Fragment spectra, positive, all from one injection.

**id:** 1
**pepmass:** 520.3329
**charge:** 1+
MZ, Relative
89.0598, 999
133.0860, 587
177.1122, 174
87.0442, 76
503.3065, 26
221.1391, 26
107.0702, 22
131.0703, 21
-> Putatively undecaethylene glycol (C22H46O12, [M+NH4]+): OCCOCCOCCOCCOCCOCCOCCOCCOCCOCCOCCO. Observed at 3.2 min.
Peaks: 87.0442 = C4H7O2+; 89.0598 = C4H9O2+; 131.0703 = C6H11O3+; 133.0860 = C6H13O3+; 177.1122 = C8H17O4+; 221.1391 = C10H21O5+; 503.3065 = C22H47O12+

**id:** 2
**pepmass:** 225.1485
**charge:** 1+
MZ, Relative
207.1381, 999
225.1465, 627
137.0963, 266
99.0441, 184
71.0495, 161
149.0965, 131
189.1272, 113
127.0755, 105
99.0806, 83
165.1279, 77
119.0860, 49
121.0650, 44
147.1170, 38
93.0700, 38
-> Not annotated. Observed at 3.2 min.

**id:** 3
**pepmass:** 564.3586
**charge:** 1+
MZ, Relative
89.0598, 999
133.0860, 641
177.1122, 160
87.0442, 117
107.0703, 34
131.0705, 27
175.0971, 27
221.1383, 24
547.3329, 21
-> Putatively dodecaethylene glycol (C24H50O13, [M+NH4]+): C(COCCOCCOCCOCCOCCOCCOCCOCCOCCO)OCCOCCO. Observed at 3.3 min.
Peaks: 87.0442 = C4H7O2+; 89.0598 = C4H9O2+; 131.0705 = C6H11O3+; 133.0860 = C6H13O3+; 175.0971 = C8H15O4+; 177.1122 = C8H17O4+; 221.1383 = C10H21O5+; 547.3329 = C24H51O13+

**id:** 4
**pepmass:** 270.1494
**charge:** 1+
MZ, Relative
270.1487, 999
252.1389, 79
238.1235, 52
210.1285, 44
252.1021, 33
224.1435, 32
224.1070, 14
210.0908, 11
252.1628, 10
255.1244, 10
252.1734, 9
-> C17H20NO2+; most likely C17H19NO2 as [M+H]+. No structure assigned. Observed at 3.4 min.
Peaks: 210.0908 = C14H12NO+; 210.1285 = C15H16N+; 224.1070 = C15H14NO+; 224.1435 = C16H18N+; 238.1235 = C16H16NO+; 252.1389 = C17H18NO+; 270.1487 = precursor

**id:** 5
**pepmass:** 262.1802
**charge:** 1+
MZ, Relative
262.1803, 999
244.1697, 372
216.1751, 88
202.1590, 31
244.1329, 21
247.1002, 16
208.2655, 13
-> C16H24NO2+; most likely C16H23NO2 as [M+H]+. No structure assigned. Observed at 3.4 min.
Peaks: 202.1590 = C14H20N+; 216.1751 = C15H22N+; 244.1697 = C16H22NO+; 262.1803 = precursor

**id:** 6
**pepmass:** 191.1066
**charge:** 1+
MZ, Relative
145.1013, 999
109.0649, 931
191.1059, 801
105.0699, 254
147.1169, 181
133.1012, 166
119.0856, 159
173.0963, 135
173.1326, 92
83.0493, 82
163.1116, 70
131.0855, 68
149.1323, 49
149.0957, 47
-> The ion is C12H15O2+. Observed at 3.5 min.
Peaks: 83.0493 = C5H7O+; 105.0699 = C8H9+; 109.0649 = C7H9O+; 119.0856 = C9H11+; 131.0855 = C10H11+; 133.1012 = C10H13+; 145.1013 = C11H13+; 147.1169 = C11H15+; 149.0957 = C10H13O+; 163.1116 = C11H15O+; 173.0963 = C12H13O+; 191.1059 = precursor

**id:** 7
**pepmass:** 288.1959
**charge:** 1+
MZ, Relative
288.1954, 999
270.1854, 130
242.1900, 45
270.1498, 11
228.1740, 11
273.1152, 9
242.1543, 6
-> The ion is C18H26NO2+. Observed at 3.7 min.
Peaks: 228.1740 = C16H22N+; 242.1543 = C16H20NO+; 242.1900 = C17H24N+; 270.1854 = C18H24NO+; 288.1954 = precursor

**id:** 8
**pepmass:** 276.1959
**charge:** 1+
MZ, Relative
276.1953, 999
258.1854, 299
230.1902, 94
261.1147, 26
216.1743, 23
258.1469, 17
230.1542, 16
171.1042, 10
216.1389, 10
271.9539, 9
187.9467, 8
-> C17H26NO2+; most likely C17H25NO2 as [M+H]+. No structure assigned. Observed at 3.8 min.
Peaks: 216.1743 = C15H22N+; 230.1542 = C15H20NO+; 230.1902 = C16H24N+; 258.1854 = C17H24NO+; 276.1953 = precursor

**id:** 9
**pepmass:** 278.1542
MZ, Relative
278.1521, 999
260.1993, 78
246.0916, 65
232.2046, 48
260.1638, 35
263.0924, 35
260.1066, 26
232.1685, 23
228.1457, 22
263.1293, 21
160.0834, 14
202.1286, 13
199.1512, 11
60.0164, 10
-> Not annotated. Observed at 4.0 min.

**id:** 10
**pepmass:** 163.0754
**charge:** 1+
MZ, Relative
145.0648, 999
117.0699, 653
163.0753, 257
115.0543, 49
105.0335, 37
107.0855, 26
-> C10H11O2+; most likely C10H10O2 as [M+H]+. No structure assigned. Observed at 4.1 min.
Peaks: 115.0543 = C9H7+; 117.0699 = C9H9+; 145.0648 = C10H9O+; 163.0753 = precursor

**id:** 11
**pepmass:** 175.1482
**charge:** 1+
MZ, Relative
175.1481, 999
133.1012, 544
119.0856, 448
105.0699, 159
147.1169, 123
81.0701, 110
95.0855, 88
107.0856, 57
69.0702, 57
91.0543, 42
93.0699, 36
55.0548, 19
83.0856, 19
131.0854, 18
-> The ion is C13H19+. Observed at 4.1 min.
Peaks: 69.0702 = C5H9+; 81.0701 = C6H9+; 91.0543 = C7H7+; 93.0699 = C7H9+; 95.0855 = C7H11+; 105.0699 = C8H9+; 107.0856 = C8H11+; 119.0856 = C9H11+; 133.1012 = C10H13+; 147.1169 = C11H15+; 175.1481 = precursor

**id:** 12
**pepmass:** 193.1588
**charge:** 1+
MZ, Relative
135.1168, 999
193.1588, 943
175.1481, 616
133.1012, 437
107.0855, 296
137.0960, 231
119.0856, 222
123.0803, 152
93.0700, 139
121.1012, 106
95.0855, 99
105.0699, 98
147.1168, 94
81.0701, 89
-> C13H21O+; most likely C13H20O as [M+H]+. No structure assigned. Observed at 4.1 min.
Peaks: 81.0701 = C6H9+; 93.0700 = C7H9+; 95.0855 = C7H11+; 105.0699 = C8H9+; 107.0855 = C8H11+; 119.0856 = C9H11+; 121.1012 = C9H13+; 123.0803 = C8H11O+; 133.1012 = C10H13+; 135.1168 = C10H15+; 137.0960 = C9H13O+; 147.1168 = C11H15+; 175.1481 = C13H19+; 193.1588 = precursor
Chance of each structure for C13H20O [M+H]+: Ionone, CC(=O)C=CC1C(C)=CCCC1(C)C (0.09); 1-(3-methyl-6-prop-1-en-2-ylcyclohex-2-en-1-yl)propan-2-one, C=C(C)C1CCC(C)=CC1CC(C)=O (0.05); pseudoionone, CC(=O)C=CC=C(C)CCC=C(C)C (0.04); something else (0.82)

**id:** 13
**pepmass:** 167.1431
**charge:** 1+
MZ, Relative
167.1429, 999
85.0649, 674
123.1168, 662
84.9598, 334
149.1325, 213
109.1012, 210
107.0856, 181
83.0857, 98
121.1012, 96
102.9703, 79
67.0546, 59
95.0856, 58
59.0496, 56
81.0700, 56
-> The ion is C11H19O+. Observed at 4.2 min.
Peaks: 59.0496 = C3H7O+; 67.0546 = C5H7+; 81.0700 = C6H9+; 83.0857 = C6H11+; 85.0649 = C5H9O+; 95.0856 = C7H11+; 107.0856 = C8H11+; 109.1012 = C8H13+; 121.1012 = C9H13+; 123.1168 = C9H15+; 149.1325 = C11H17+; 167.1429 = precursor
Chance of each structure for C11H18O [M+H]+: 2,6,6-Trimethyl-1-cyclohexene-1-acetaldehyde, CC1=C(CC=O)C(C)(C)CCC1 (0.24); something else (0.76)

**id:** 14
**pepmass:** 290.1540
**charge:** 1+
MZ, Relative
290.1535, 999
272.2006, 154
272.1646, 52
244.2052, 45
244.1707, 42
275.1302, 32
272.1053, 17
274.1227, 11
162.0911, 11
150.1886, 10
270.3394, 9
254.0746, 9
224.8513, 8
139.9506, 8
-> No annotation. Observed at 4.2 min.

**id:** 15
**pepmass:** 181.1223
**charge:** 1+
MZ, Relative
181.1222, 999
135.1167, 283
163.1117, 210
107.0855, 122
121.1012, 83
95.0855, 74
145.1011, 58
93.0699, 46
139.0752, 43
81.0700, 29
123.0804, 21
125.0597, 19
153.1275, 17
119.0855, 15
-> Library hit: Dihydroactinidiolide; C11H16O2; [M+H]+; CC1(C)CCCC2(C)OC(=O)C=C12. No standard was run, so an isomer is possible. Observed at 4.4 min.
Peaks: 81.0700 = C6H9+; 93.0699 = C7H9+; 95.0855 = C7H11+; 107.0855 = C8H11+; 119.0855 = C9H11+; 121.1012 = C9H13+; 123.0804 = C8H11O+; 125.0597 = C7H9O2+; 135.1167 = C10H15+; 139.0752 = C8H11O2+; 145.1011 = C11H13+; 153.1275 = C10H17O+; 163.1117 = C11H15O+; 181.1222 = precursor

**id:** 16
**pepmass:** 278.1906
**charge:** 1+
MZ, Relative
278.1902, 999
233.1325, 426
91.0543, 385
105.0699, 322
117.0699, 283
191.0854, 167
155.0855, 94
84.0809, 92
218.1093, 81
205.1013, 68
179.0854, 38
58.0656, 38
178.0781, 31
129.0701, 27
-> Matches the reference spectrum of Amitriptyline. Formula C20H23N, ion [M+H]+, structure CN(C)CCC=C1c2ccccc2CCc2ccccc21. Observed at 4.4 min.
Peaks: 58.0656 = C3H8N+ dimethyliminium; 84.0809 = C5H10N+; 91.0543 = C7H7+ benzyl/tropylium; 105.0699 = C8H9+; 117.0699 = C9H9+; 129.0701 = C10H9+; 155.0855 = C12H11+; 179.0854 = C14H11+; 191.0854 = C15H11+; 205.1013 = C16H13+; 218.1093 = C17H14+•; 233.1325 = C18H17+; 278.1902 = precursor

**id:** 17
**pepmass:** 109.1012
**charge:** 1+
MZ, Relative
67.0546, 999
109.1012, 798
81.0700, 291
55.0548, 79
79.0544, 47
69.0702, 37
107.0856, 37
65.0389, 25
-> The ion is C8H13+. Observed at 4.6 min.
Peaks: 55.0548 = C4H7+; 67.0546 = C5H7+; 79.0544 = C6H7+; 81.0700 = C6H9+; 109.1012 = precursor

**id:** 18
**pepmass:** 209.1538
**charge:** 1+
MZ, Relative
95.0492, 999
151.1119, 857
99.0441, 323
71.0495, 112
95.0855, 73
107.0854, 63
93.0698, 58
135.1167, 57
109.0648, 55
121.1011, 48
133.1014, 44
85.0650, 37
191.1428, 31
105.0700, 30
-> The ion is C13H21O2+. Observed at 4.8 min.
Peaks: 71.0495 = C4H7O+; 93.0698 = C7H9+; 95.0492 = C6H7O+; 95.0855 = C7H11+; 99.0441 = C5H7O2+; 107.0854 = C8H11+; 109.0648 = C7H9O+; 121.1011 = C9H13+; 133.1014 = C10H13+; 135.1167 = C10H15+; 151.1119 = C10H15O+

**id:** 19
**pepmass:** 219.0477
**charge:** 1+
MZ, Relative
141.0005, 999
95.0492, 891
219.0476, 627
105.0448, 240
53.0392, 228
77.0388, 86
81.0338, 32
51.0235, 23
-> Putatively Diphenylsulfone (C12H10O2S, [M+H]+): O=S(=O)(c1ccccc1)c1ccccc1 No standard was run, so an isomer is possible. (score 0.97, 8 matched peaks). Observed at 4.8 min.
Peaks: 51.0235 = C4H3+; 53.0392 = C4H5+; 77.0388 = C6H5+ phenyl; 81.0338 = C5H5O+; 95.0492 = C6H7O+; 141.0005 = C6H5O2S+; 219.0476 = precursor

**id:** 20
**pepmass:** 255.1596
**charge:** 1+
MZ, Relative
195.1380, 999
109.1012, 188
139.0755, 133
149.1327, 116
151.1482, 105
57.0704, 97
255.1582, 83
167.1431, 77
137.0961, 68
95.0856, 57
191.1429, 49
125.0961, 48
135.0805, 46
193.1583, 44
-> The ion is C14H23O4+. Observed at 4.8 min.
Peaks: 57.0704 = C4H9+; 95.0856 = C7H11+; 109.1012 = C8H13+; 125.0961 = C8H13O+; 135.0805 = C9H11O+; 137.0961 = C9H13O+; 139.0755 = C8H11O2+; 149.1327 = C11H17+; 151.1482 = C11H19+; 167.1431 = C11H19O+; 191.1429 = C13H19O+; 193.1583 = C13H21O+; 195.1380 = C12H19O2+; 255.1582 = precursor

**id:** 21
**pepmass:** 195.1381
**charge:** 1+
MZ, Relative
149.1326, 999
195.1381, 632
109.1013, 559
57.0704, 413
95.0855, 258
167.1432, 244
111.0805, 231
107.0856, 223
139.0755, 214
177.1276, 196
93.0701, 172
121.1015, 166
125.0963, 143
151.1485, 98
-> The ion is C12H19O2+. Observed at 4.8 min.
Peaks: 57.0704 = C4H9+; 93.0701 = C7H9+; 95.0855 = C7H11+; 107.0856 = C8H11+; 109.1013 = C8H13+; 111.0805 = C7H11O+; 121.1015 = C9H13+; 125.0963 = C8H13O+; 139.0755 = C8H11O2+; 149.1326 = C11H17+; 151.1485 = C11H19+; 167.1432 = C11H19O+; 177.1276 = C12H17O+; 195.1381 = precursor

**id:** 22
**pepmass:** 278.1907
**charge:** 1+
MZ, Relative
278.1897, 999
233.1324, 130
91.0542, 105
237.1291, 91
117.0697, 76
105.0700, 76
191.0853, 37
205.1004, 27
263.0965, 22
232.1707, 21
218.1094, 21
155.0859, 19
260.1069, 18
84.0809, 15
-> The ion is C20H24N+. Observed at 4.8 min.
Peaks: 84.0809 = C5H10N+; 91.0542 = C7H7+; 105.0700 = C8H9+; 117.0697 = C9H9+; 155.0859 = C12H11+; 191.0853 = C15H11+; 205.1004 = C16H13+; 218.1094 = C17H14+•; 233.1324 = C18H17+; 278.1897 = precursor

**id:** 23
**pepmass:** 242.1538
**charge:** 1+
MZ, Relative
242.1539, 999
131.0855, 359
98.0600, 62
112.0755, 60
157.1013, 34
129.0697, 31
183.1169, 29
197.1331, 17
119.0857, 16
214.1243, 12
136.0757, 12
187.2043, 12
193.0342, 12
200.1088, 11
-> The ion is C16H20NO+. Observed at 4.9 min.
Peaks: 98.0600 = C5H8NO+; 112.0755 = C6H10NO+; 119.0857 = C9H11+; 129.0697 = C10H9+; 131.0855 = C10H11+; 157.1013 = C12H13+; 183.1169 = C14H15+; 197.1331 = C15H17+; 242.1539 = precursor

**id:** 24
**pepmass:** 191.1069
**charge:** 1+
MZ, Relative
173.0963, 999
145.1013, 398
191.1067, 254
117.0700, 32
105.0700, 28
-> C12H15O2+; most likely C12H14O2 as [M+H]+. No structure assigned. Observed at 5.0 min.
Peaks: 145.1013 = C11H13+; 173.0963 = C12H13O+; 191.1067 = precursor

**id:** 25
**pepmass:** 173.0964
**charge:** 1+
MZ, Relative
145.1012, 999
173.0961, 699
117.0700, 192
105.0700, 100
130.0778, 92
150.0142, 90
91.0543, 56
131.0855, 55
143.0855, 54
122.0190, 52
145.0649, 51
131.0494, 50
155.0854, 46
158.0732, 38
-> The ion is C12H13O+. Observed at 5.0 min.
Peaks: 91.0543 = C7H7+; 105.0700 = C8H9+; 117.0700 = C9H9+; 131.0494 = C9H7O+; 131.0855 = C10H11+; 143.0855 = C11H11+; 145.0649 = C10H9O+; 145.1012 = C11H13+; 155.0854 = C12H11+; 173.0961 = precursor

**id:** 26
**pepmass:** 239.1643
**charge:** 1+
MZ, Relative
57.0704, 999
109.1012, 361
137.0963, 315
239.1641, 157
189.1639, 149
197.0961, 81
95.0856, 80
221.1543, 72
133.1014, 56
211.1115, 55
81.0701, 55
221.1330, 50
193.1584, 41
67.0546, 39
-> The ion is C14H23O3+. Observed at 5.0 min.
Peaks: 57.0704 = C4H9+; 81.0701 = C6H9+; 95.0856 = C7H11+; 109.1012 = C8H13+; 133.1014 = C10H13+; 137.0963 = C9H13O+; 193.1584 = C13H21O+; 221.1543 = C14H21O2+; 239.1641 = precursor

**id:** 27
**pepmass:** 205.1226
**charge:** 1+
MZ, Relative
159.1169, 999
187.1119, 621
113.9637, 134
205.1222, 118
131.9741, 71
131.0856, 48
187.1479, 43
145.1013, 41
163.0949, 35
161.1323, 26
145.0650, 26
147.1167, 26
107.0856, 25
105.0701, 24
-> C13H17O2+; most likely C13H16O2 as [M+H]+. No structure assigned. Observed at 5.1 min.
Peaks: 131.0856 = C10H11+; 145.1013 = C11H13+; 159.1169 = C12H15+; 187.1119 = C13H15O+; 205.1222 = precursor
Chance of each structure for C13H16O2 [M+H]+: 4a-methyl-4,5,6,7,9,9a-hexahydrobenzo[f][1]benzofuran-2-one, CC12CCCC=C1CC1OC(=O)C=C1C2 (0.10); 4-methyl-7-propan-2-yl-4a,8a-dihydrochromen-2-one, CC1=CC(=O)OC2C=C(C(C)C)C=CC12 (0.09); something else (0.81)

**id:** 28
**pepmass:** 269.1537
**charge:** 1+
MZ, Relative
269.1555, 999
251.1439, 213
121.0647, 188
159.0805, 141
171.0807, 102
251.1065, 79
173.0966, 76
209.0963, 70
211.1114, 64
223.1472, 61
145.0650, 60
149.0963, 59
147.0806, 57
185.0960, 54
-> Not annotated. Observed at 5.1 min.

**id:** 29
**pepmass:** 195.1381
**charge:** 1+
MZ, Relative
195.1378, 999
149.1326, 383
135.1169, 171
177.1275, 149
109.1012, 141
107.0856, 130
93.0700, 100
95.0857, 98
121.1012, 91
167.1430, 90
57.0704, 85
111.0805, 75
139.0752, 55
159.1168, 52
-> The ion is C12H19O2+. Observed at 5.2 min.
Peaks: 57.0704 = C4H9+; 93.0700 = C7H9+; 95.0857 = C7H11+; 107.0856 = C8H11+; 109.1012 = C8H13+; 111.0805 = C7H11O+; 121.1012 = C9H13+; 135.1169 = C10H15+; 139.0752 = C8H11O2+; 149.1326 = C11H17+; 159.1168 = C12H15+; 167.1430 = C11H19O+; 177.1275 = C12H17O+; 195.1378 = precursor

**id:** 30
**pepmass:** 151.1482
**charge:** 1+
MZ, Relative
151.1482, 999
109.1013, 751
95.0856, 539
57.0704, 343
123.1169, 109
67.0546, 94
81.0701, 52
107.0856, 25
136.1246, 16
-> The ion is C11H19+. Observed at 5.2 min.
Peaks: 57.0704 = C4H9+; 67.0546 = C5H7+; 81.0701 = C6H9+; 95.0856 = C7H11+; 109.1013 = C8H13+; 123.1169 = C9H15+; 151.1482 = precursor

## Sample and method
Source given for the study: environmental samples
Instrument: Q Exactive
Study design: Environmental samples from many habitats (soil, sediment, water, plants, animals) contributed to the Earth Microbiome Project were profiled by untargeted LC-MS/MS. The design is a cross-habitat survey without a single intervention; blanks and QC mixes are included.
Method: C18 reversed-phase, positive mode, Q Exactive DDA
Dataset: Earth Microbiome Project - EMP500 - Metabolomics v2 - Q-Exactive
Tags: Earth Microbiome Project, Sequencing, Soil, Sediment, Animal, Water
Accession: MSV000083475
